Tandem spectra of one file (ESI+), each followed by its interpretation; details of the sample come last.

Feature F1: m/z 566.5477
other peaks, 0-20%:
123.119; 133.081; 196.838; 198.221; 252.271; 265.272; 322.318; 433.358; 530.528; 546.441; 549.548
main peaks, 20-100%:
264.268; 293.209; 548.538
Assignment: ceramide; Cer 18:1;O2/18:0; C36H71NO3; [M+H]+. It comes off at 728 s.
Peak assignments: 198.221: C13H28N+; 264.268: C18H34N+; 530.528: C36H68NO+ (loss of 2 H2O); 548.538: C36H70NO2+ (loss of H2O)

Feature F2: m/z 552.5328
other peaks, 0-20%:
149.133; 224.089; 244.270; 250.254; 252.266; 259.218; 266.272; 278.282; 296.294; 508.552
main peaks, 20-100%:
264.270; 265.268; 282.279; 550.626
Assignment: [M+H]+ of Cer 18:1;O2/17:0, C35H69NO3 (rule-based lipid annotation). It comes off at 641 s.
Peak assignments: 149.133: C11H17+; 250.254: C17H32N+; 264.270: C18H34N+; 278.282: C19H36N+; 282.279: C18H36NO+; 296.294: C19H38NO+

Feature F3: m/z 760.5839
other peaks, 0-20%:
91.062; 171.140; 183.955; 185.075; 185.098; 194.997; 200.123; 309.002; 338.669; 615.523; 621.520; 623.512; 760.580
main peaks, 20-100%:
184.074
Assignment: Fragments are those of a phosphatidylcholine. Mass fits PC 34:1, C42H82NO8P, as [M+H]+. It comes off at 773 s.
Peak assignments: 621.520: C35H74O6P+; 623.512: C38H72O4P+; 760.580: precursor

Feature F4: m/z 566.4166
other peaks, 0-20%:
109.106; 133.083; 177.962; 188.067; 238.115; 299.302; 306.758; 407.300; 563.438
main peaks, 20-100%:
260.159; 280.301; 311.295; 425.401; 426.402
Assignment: Lipid: LPE 24:0 (C29H60NO7P, [M+H]+). Branching and the place of the chain on the backbone are not determined. It comes off at 585 s.
Peak assignments: 188.067: C4H15NO5P+; 280.301: C19H38N+; 311.295: C20H39O2+; 425.401: C27H53O3+

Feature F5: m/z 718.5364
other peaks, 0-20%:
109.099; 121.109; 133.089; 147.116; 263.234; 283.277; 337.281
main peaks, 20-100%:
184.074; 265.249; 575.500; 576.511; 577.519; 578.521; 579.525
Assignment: Composition C39H77NO8P+; not identified further. Likely class: Glycerophospholipids. Confidence 0.97. It comes off at 632 s.
Peak assignments: 147.116: C11H15+; 575.500: C37H67O4+; 576.511: C33H71NO4P+; 577.519: C37H69O4+

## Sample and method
Source: Pseudomonas aeruginosa
Mass spectrometer: maXis
Run details: treatment: no bicarbonate (control); strain: PACF09
Data set: Bicarbonate and Pseudomonas 3D
Repository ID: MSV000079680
